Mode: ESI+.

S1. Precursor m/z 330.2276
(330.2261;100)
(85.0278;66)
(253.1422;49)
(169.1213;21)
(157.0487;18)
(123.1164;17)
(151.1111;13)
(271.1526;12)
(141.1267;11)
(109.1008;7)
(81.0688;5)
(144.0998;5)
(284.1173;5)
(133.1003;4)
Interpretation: [M+H]+ of CAR 10:1;O, C17H31NO5 (rule-based lipid annotation). RT 5.5 min.
Peak formulas, by exact mass: m/z 330.2261 precursor; m/z 271.1526 C14H23O5+ loss of C3H9N; m/z 253.1422 C14H21O4+ loss of C3H11NO; m/z 169.1213 C10H17O2+ loss of C7H15NO3; m/z 157.0487 C7H9O4+ loss of C10H23NO; m/z 151.1111 C10H15O+ loss of C7H17NO4; m/z 141.1267 C9H17O+ loss of C8H15NO4; m/z 133.1003 C10H13+ loss of C7H19NO5; m/z 123.1164 C9H15+; m/z 109.1008 C8H13+; m/z 85.0278 C4H5O2+; m/z 81.0688 C6H9+

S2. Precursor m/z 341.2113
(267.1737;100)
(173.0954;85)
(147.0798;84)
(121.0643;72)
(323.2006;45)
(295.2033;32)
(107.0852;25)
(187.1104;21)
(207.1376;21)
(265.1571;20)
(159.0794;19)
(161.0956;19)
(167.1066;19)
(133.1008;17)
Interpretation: Ion formula C22H29O3+; adduct and structure open. Class: Steroids and steroid derivatives. Confidence 1.00. RT 6.8 min.
Peak formulas, by exact mass: m/z 295.2033 C21H27O+ loss of CH2O2; m/z 267.1737 C19H23O+ loss of C3H6O2; m/z 265.1571 C19H21O+ loss of C3H8O2; m/z 207.1376 C13H19O2+ loss of C9H10O; m/z 187.1104 C13H15O+ loss of C9H14O2; m/z 173.0954 C12H13O+ loss of C10H16O2; m/z 167.1066 C10H15O2+ loss of C12H14O; m/z 161.0956 C11H13O+ loss of C11H16O2; m/z 159.0794 C11H11O+ loss of C11H18O2; m/z 147.0798 C10H11O+ loss of C12H18O2; m/z 133.1008 C10H13+; m/z 121.0643 C8H9O+; m/z 107.0852 C8H11+

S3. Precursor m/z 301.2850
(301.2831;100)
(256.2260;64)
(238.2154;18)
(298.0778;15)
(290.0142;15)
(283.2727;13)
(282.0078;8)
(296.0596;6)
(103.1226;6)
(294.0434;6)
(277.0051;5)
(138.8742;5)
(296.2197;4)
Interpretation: Ion formula C17H37N2O2+; adduct and structure open. Confidence 0.99. RT 6.7 min.
Peak formulas, by exact mass: m/z 301.2831 precursor; m/z 283.2727 C17H35N2O+ loss of H2O; m/z 256.2260 C15H30NO2+ loss of C2H7N; m/z 238.2154 C15H28NO+ loss of C2H9NO; m/z 103.1226 C5H15N2+ loss of C12H22O2

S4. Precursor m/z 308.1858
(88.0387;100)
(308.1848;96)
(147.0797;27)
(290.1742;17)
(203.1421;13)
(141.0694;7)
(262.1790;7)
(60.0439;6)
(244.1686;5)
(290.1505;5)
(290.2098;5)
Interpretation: Ion C17H26NO4+, likely [M+H]+ of C17H25NO4; structure open. Confidence 0.98. RT 5.9 min.
Chance of each structure for C17H25NO4 [M+H]+: C=C1CCCC2(C)CC3OC(=O)C(CNCC(=O)O)C3CC12 (in silico), p=18%; none of these, p=82%
Peak formulas, by exact mass: m/z 308.1848 precursor; m/z 290.1742 C17H24NO3+ loss of H2O; m/z 262.1790 C16H24NO2+ loss of CH2O2; m/z 244.1686 C16H22NO+ loss of CH2O2 + H2O; m/z 203.1421 C14H19O+ loss of C3H7NO3; m/z 147.0797 C10H11O+ loss of C7H15NO3; m/z 141.0694 C11H9+ loss of C6H17NO4; m/z 88.0387 C3H6NO2+; m/z 60.0439 C2H6NO+

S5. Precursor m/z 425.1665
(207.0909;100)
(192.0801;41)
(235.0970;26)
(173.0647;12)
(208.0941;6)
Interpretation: Unknown. RT 6.9 min.

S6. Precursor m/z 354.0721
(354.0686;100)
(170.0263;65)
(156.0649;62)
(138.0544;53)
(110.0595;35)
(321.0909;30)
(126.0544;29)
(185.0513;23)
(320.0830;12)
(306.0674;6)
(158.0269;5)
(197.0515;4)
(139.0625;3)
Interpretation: C15H13F2N3O3S, [M+H]+: 4'-O-Demethyl pantoprazole sulfide or an isomer (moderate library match). COc1c(CSc2nc3ccc(OC(F)F)cc3[nH]2)[nH]ccc1=O. RT 5.5 min.
Peak formulas, by exact mass: m/z 354.0686 precursor; m/z 321.0909 C15H13F2N3O3+•; m/z 320.0830 C15H12F2N3O3+ loss of H2S; m/z 306.0674 C14H10F2N3O3+ loss of CH4S; m/z 185.0513 C8H7F2N2O+ loss of C7H7NO2S; m/z 170.0263 C7H8NO2S+ loss of C8H6F2N2O; m/z 138.0544 C7H8NO2+; m/z 126.0544 C6H8NO2+; m/z 110.0595 C6H8NO+

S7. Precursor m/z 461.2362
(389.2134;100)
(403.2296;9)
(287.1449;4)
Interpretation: Ion C20H38NaO10+, likely [M+Na]+ of C20H38O10; structure open. Class: Carboxylic acids and derivatives. Confidence 0.98. RT 6.2 min.
Chance of each structure for C20H38O10 [M+Na]+: CC(COC(C)COC(C)COC(C)COC(C)COC(C)C(=O)O)OCC(=O)O (in silico), p=12%; C=CCOCCOCCOCCOCCOCCOCCOCCOCCC(=O)O, p=7%; none of these, p=81%
Peak formulas, by exact mass: m/z 389.2134 C17H34NaO8+ loss of C3H4O2; m/z 287.1449 C12H24NaO6+ loss of C8H14O4

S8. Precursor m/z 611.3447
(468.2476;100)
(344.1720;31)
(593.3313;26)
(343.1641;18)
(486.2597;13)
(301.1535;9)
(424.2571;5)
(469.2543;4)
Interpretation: Ion C33H47N4O7+, likely [M+H]+ of C33H46N4O7; structure open. Class: Tetrapyrroles and derivatives. Confidence 0.95. RT 5.8 min.
Chance of each structure for C33H46N4O7 [M+H]+: CCC1C(C=C2NC(Cc3[nH]c(CC4NC(=O)C(C(C)O)=C4C)c(C)c3CCC(=O)O)=C(CCC(=O)O)C2C)NC(=O)C1C, p=7%; CC=C1C(O)NC(Cc2[nH]c(C=c3[nH]c(=C(O)C4NC(=O)C(C)C4CC)c(C)c3CCC(=O)O)c(CCC(=O)O)c2C)C1C, p=5%; none of these, p=88%
Peak formulas, by exact mass: m/z 593.3313 C33H45N4O6+ loss of H2O; m/z 486.2597 C28H38O7+•; m/z 468.2476 C26H34N3O5+ loss of C7H13NO2; m/z 424.2571 C25H34N3O3+ loss of C8H13NO4; m/z 344.1720 C19H24N2O4+•; m/z 343.1641 C19H23N2O4+; m/z 301.1535 C17H21N2O3+

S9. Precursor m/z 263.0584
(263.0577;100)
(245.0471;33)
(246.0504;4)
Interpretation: [M+H]+ of C13H11ClN2O2: Clonixin, Cc1c(Cl)cccc1Nc1ncccc1C(=O)O. Confidence 0.94. RT 5.9 min.
Chance of each structure for C13H11ClN2O2 [M+H]+: Clonixin, Cc1c(Cl)cccc1Nc1ncccc1C(=O)O, p=94%; none of these, p=6%
Peak formulas, by exact mass: m/z 263.0577 precursor; m/z 245.0471 C13H10ClN2O+ loss of H2O

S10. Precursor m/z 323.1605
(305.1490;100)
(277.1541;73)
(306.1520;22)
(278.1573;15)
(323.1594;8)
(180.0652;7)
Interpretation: Ion C16H23N2O5+, likely [M+H]+ of C16H22N2O5; structure open. Confidence 0.89. RT 5.3 min.
Peak formulas, by exact mass: m/z 323.1594 precursor; m/z 305.1490 C16H21N2O4+ loss of H2O; m/z 277.1541 C15H21N2O3+ loss of CH2O2; m/z 180.0652 C9H10NO3+ loss of C7H13NO2

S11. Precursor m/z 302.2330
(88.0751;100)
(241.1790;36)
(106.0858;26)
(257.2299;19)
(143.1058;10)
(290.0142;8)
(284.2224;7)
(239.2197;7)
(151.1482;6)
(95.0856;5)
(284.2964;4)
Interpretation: Ion C16H32NO4+, likely [M+H]+ of C16H31NO4; structure open. Confidence 0.95. RT 6.1 min.
Peak formulas, by exact mass: m/z 241.1790 C14H25O3+ loss of C2H7NO; m/z 151.1482 C11H19+ loss of C5H13NO4; m/z 143.1058 C8H15O2+ loss of C8H17NO2; m/z 106.0858 C4H12NO2+ loss of C12H20O2; m/z 95.0856 C7H11+; m/z 88.0751 C4H10NO+

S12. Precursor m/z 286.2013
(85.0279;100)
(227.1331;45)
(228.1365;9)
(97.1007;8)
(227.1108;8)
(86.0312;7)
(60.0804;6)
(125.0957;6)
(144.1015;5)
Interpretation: Lipid CAR 8:1 (C15H27NO4, [M+H]+), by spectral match. Double-bond position and branching are not determined. Class: acylcarnitine. RT 5.6 min.
Peak formulas, by exact mass: m/z 144.1015 C7H14NO2+ loss of C8H14O2; m/z 125.0957 C8H13O+ loss of C7H15NO3; m/z 97.1007 C7H13+ loss of C8H15NO4; m/z 85.0279 C4H5O2+

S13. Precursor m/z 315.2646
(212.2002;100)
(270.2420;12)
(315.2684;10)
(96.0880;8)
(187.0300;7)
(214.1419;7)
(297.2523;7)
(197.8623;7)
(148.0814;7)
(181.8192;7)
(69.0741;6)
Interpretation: Ion formula C17H35N2O3+; adduct and structure open. Confidence 0.91. RT 6.5 min.
Chance of each structure: 2-[3-(decanoylamino)propyl-dimethylazaniumyl]acetate, CCCCCCCCCC(=O)NCCC[N+](C)(C)CC(=O)[O-] as [M+H]+, p=27%; carboxymethyl-[3-(decanoylamino)propyl]-dimethylazanium, CCCCCCCCCC(=O)NCCC[N+](C)(C)CC(=O)O as [M]+, p=7%; none of these, p=66%
Peak formulas, by exact mass: m/z 297.2523 C17H33N2O2+ loss of H2O; m/z 270.2420 C16H32NO2+ loss of CH3NO; m/z 214.1419 C11H20NO3+ loss of C6H15N; m/z 212.2002 C13H26NO+ loss of C4H9NO2

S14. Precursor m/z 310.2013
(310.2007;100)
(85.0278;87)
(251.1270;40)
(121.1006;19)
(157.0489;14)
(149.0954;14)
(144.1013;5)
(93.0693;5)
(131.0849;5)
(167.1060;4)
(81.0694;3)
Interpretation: Fragments are those of a acylcarnitine. Mass fits CAR 10:3, C17H27NO4, as [M+H]+. RT 6.3 min.
Peak formulas, by exact mass: m/z 310.2007 precursor; m/z 251.1270 C14H19O4+ loss of C3H9N; m/z 167.1060 C10H15O2+ loss of C7H13NO2; m/z 157.0489 C7H9O4+ loss of C10H19N; m/z 149.0954 C10H13O+ loss of C7H15NO3; m/z 144.1013 C7H14NO2+ loss of C10H14O2; m/z 131.0849 C10H11+ loss of C7H17NO4; m/z 121.1006 C9H13+ loss of C8H15NO4; m/z 93.0693 C7H9+; m/z 85.0278 C4H5O2+; m/z 81.0694 C6H9+

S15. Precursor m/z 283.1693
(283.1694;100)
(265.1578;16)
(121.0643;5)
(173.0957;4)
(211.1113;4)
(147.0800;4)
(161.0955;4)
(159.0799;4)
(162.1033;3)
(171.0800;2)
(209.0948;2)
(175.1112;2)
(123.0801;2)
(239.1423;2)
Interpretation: Ion formula C19H23O2+; adduct and structure open. Class: Steroids and steroid derivatives. Confidence 1.00. RT 5.6 min.
Chance of each structure for C19H22O2 [M+H]+: CC12C=CC(=O)C=C1CCC1=C2CCC2(C)C(=O)CCC12, p=30%; none of these, p=70%
Peak formulas, by exact mass: m/z 283.1694 precursor; m/z 265.1578 C19H21O+ loss of H2O; m/z 239.1423 C17H19O+ loss of C2H4O; m/z 211.1113 C15H15O+ loss of C4H8O; m/z 209.0948 C15H13O+ loss of C4H10O; m/z 175.1112 C12H15O+ loss of C7H8O; m/z 173.0957 C12H13O+ loss of C7H10O; m/z 171.0800 C12H11O+ loss of C7H12O; m/z 162.1033 C11H14O+•; m/z 161.0955 C11H13O+ loss of C8H10O; m/z 159.0799 C11H11O+ loss of C8H12O; m/z 147.0800 C10H11O+ loss of C9H12O; m/z 123.0801 C8H11O+ loss of C11H12O; m/z 121.0643 C8H9O+ loss of C11H14O

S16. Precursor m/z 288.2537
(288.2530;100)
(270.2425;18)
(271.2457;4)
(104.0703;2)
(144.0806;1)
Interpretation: Ion C16H34NO3+, likely [M+H]+ of C16H33NO3; structure open. Confidence 0.84. RT 5.2 min.
Chance of each structure for C16H33NO3 [M+H]+: carboxymethyl-(2-hydroxydodecyl)-dimethylazanium, CCCCCCCCCCC(O)C[N+](C)(C)CC(=O)[O-], p=14%; 3-[2-hydroxydodecyl(methyl)amino]propanoic acid, CCCCCCCCCCC(O)CN(C)CCC(=O)O, p=3%; 3-hydroxy-N-(2-hydroxyethyl)tetradecanamide, CCCCCCCCCCCC(O)CC(=O)NCCO (in silico), p=3%; none of these, p=80%
Peak formulas, by exact mass: m/z 288.2530 precursor; m/z 270.2425 C16H32NO2+ loss of H2O; m/z 104.0703 C4H10NO2+ loss of C12H24O

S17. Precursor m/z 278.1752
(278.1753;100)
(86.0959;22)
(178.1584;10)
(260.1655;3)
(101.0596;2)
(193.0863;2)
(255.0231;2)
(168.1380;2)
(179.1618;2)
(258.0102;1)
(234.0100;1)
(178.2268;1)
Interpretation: Ion formula C16H24NO3+; adduct and structure open. Confidence 0.94. RT 6.1 min.
Peak formulas, by exact mass: m/z 278.1753 precursor; m/z 178.1584 C12H20N+ loss of C4H4O3; m/z 168.1380 C10H18NO+ loss of C6H6O2; m/z 101.0596 C5H9O2+ loss of C11H15NO; m/z 86.0959 C5H12N+ loss of C11H12O3

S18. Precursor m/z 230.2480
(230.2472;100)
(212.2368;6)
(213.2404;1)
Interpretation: Ion C14H32NO+, likely [M+H]+ of C14H31NO; structure open. Confidence 0.97. RT 6.0 min.
Peak formulas, by exact mass: m/z 230.2472 precursor; m/z 212.2368 C14H30N+ loss of H2O

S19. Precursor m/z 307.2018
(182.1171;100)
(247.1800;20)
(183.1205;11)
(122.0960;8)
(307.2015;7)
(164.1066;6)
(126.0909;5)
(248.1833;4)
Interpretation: Ion C17H27N2O3+, likely [M+H]+ of C17H26N2O3; structure open. Confidence 0.81. RT 6.0 min.
Peak formulas, by exact mass: m/z 307.2015 precursor; m/z 247.1800 C15H23N2O+ loss of C2H4O2; m/z 182.1171 C10H16NO2+ loss of C7H11NO; m/z 164.1066 C10H14NO+ loss of C7H13NO2; m/z 126.0909 C7H12NO+ loss of C10H15NO2; m/z 122.0960 C8H12N+ loss of C9H15NO3

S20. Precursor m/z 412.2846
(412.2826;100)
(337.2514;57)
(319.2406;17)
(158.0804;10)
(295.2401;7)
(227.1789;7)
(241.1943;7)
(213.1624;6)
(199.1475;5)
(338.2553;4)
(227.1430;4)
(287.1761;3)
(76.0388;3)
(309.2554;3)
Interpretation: Ion C26H38NO3+, likely [M+H-2H2O]+ of C26H41NO5; structure open. Class: Steroids and steroid derivatives. Confidence 0.93. RT 6.8 min.
Peak formulas, by exact mass: m/z 412.2826 precursor; m/z 337.2514 C24H33O+ loss of C2H5NO2; m/z 319.2406 C24H31+ loss of C2H7NO3; m/z 309.2554 C23H33+ loss of C3H5NO3; m/z 295.2401 C22H31+ loss of C4H7NO3; m/z 241.1943 C18H25+ loss of C8H13NO3; m/z 227.1789 C17H23+ loss of C9H15NO3; m/z 227.1430 C16H19O+ loss of C10H19NO2; m/z 213.1624 C16H21+ loss of C10H17NO3; m/z 199.1475 C15H19+; m/z 158.0804 C7H12NO3+; m/z 76.0388 C2H6NO2+

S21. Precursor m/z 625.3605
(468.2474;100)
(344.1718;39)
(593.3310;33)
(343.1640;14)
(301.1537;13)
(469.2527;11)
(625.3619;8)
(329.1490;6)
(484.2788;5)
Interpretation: Ion C34H49N4O7+, likely [M+H]+ of C34H48N4O7; structure open. Class: Tetrapyrroles and derivatives. Confidence 0.97. RT 6.2 min.
Peak formulas, by exact mass: m/z 625.3619 precursor; m/z 593.3310 C33H45N4O6+ loss of CH4O; m/z 484.2788 C27H38N3O5+ loss of C7H11NO2; m/z 468.2474 C26H34N3O5+ loss of C8H15NO2; m/z 344.1718 C19H24N2O4+•; m/z 343.1640 C19H23N2O4+; m/z 329.1490 C18H21N2O4+; m/z 301.1537 C17H21N2O3+

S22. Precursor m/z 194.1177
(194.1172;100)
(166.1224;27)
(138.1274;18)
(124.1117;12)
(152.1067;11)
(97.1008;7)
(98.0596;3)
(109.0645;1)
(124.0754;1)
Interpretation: Ion formula C11H16NO2+; adduct and structure open. Confidence 0.92. RT 5.7 min.
Peak formulas, by exact mass: m/z 194.1172 precursor; m/z 166.1224 C10H16NO+ loss of CO; m/z 152.1067 C9H14NO+ loss of C2H2O; m/z 138.1274 C9H16N+ loss of C2O2; m/z 124.1117 C8H14N+ loss of C3H2O2; m/z 124.0754 C7H10NO+ loss of C4H6O; m/z 109.0645 C7H9O+ loss of C4H7NO; m/z 98.0596 C5H8NO+ loss of C6H8O; m/z 97.1008 C7H13+ loss of C4H3NO2

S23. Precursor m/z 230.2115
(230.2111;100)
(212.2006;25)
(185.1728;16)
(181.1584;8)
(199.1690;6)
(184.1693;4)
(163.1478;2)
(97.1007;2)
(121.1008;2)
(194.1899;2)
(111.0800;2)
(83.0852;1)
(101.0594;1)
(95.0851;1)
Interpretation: Ion C13H28NO2+, likely [M+H]+ of C13H27NO2; structure open. Confidence 0.96. RT 5.8 min.
Peak formulas, by exact mass: m/z 230.2111 precursor; m/z 212.2006 C13H26NO+ loss of H2O; m/z 199.1690 C12H23O2+ loss of CH5N; m/z 194.1899 C13H24N+ loss of 2 H2O; m/z 184.1693 C11H22NO+ loss of C2H6O; m/z 181.1584 C12H21O+ loss of CH7NO; m/z 163.1478 C12H19+ loss of CH9NO2; m/z 121.1008 C9H13+ loss of C4H15NO2; m/z 111.0800 C7H11O+ loss of C6H17NO; m/z 101.0594 C5H9O2+ loss of C8H19N; m/z 97.1007 C7H13+ loss of C6H15NO2; m/z 95.0851 C7H11+ loss of C6H17NO2; m/z 83.0852 C6H11+ loss of C7H17NO2

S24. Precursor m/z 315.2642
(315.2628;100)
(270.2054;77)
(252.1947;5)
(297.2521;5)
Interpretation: Ion C17H35N2O3+, likely [M+H]+ of C17H34N2O3; structure open. Confidence 0.70. RT 5.6 min.
Peak formulas, by exact mass: m/z 315.2628 precursor; m/z 297.2521 C17H33N2O2+ loss of H2O; m/z 270.2054 C15H28NO3+ loss of C2H7N; m/z 252.1947 C15H26NO2+ loss of C2H9NO

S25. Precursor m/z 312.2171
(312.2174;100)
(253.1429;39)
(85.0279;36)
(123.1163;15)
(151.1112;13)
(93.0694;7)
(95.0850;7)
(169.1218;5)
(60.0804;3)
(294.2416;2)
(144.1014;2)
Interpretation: acylcarnitine; CAR 10:2; C17H29NO4; [M+H]+. The chain is known only by its carbons and double bonds. RT 6.4 min.
Peak formulas, by exact mass: m/z 312.2174 precursor; m/z 253.1429 C14H21O4+ loss of C3H9N; m/z 169.1218 C10H17O2+ loss of C7H13NO2; m/z 151.1112 C10H15O+ loss of C7H15NO3; m/z 144.1014 C7H14NO2+ loss of C10H16O2; m/z 123.1163 C9H15+ loss of C8H15NO4; m/z 95.0850 C7H11+; m/z 93.0694 C7H9+; m/z 85.0279 C4H5O2+; m/z 60.0804 C3H10N+

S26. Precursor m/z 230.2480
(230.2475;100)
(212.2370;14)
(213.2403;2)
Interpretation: Ion C14H32NO+, likely [M+H]+ of C14H31NO; structure open. Confidence 0.97. RT 6.4 min.
Peak formulas, by exact mass: m/z 230.2475 precursor; m/z 212.2370 C14H30N+ loss of H2O

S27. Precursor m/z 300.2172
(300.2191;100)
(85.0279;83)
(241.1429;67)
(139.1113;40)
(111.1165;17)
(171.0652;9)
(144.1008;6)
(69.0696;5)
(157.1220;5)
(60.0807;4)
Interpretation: Fragments are those of a acylcarnitine. Mass fits CAR 9:1, C16H29NO4, as [M+H]+. Double-bond position and branching are not determined. RT 6.5 min.
Peak formulas, by exact mass: m/z 300.2191 precursor; m/z 241.1429 C13H21O4+ loss of C3H9N; m/z 171.0652 C8H11O4+ loss of C8H19N; m/z 157.1220 C9H17O2+ loss of C7H13NO2; m/z 144.1008 C7H14NO2+ loss of C9H16O2; m/z 139.1113 C9H15O+ loss of C7H15NO3; m/z 111.1165 C8H15+ loss of C8H15NO4; m/z 85.0279 C4H5O2+; m/z 69.0696 C5H9+; m/z 60.0807 C3H10N+

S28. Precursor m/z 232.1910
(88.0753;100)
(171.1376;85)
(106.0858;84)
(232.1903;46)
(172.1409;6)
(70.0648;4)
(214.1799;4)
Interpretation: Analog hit: Lauryl diethanolamide | CCCCCCCCCCCC(=O)N(CCO)CCO | [M+H]+ | delta -56.0626 | -C4H8. 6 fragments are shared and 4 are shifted. Ion C12H26NO3+, neutral C12H25NO3. Reads as C4H8 fewer (shorter chain). Treat the relationship as a lead only. RT 5.7 min.
Peak formulas, by exact mass: m/z 232.1903 precursor; m/z 214.1799 C12H24NO2+ loss of H2O; m/z 171.1376 C10H19O2+ loss of C2H7NO; m/z 106.0858 C4H12NO2+ loss of C8H14O; m/z 88.0753 C4H10NO+ loss of C8H16O2; m/z 70.0648 C4H8N+ loss of C8H18O3

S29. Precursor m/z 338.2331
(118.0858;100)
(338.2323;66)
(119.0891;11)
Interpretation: Ion C19H32NO4+, likely [M+H]+ of C19H31NO4; structure open. Class: Prenol lipids. Confidence 0.92. RT 6.5 min.
Chance of each structure for C19H31NO4 [M+H]+: C=C1CCCC2(C)CC3OC(=O)C(CNC(C)(CO)CO)C3CC12, p=14%; C=C1CCCC2(C)CC3OC(=O)C(CN(CCO)CCO)C3CC12 (in silico), p=13%; none of these, p=73%
Peak formulas, by exact mass: m/z 338.2323 precursor; m/z 118.0858 C5H12NO2+

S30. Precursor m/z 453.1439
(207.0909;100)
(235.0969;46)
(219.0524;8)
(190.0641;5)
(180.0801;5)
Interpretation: Ion C22H22ClN6O3+, likely [M+H]+ of C22H21ClN6O3; structure open. Confidence 0.91. RT 5.6 min.
Chance of each structure for C22H21ClN6O3 [M+H]+: CC(O)CCc1nc(Cl)c(C(=O)O)n1Cc1ccc(-c2ccccc2-c2nn[nH]n2)cc1 (in silico), p=9%; CCCC(O)c1nc(Cl)c(C(=O)O)n1Cc1ccc(-c2ccccc2-c2nn[nH]n2)cc1 (in silico), p=3%; none of these, p=88%
Peak formulas, by exact mass: m/z 235.0969 C14H11N4+; m/z 219.0524 C8H12ClN2O3+; m/z 207.0909 C14H11N2+; m/z 190.0641 C14H8N+; m/z 180.0801 C13H10N+

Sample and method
Source given for the study: environmental samples
Acquired on: LTQ Orbitrap Elite
Sample metadata: latitude and longitude as deposited: 32.55 N, 117.08 W; method: LC-MS/MS positive mode, LTQ Orbitrap Elite; setting: river water (Tijuana River); material: seawater or river water; extract: PPL solid-phase extraction; site: Tijuana River
Dataset: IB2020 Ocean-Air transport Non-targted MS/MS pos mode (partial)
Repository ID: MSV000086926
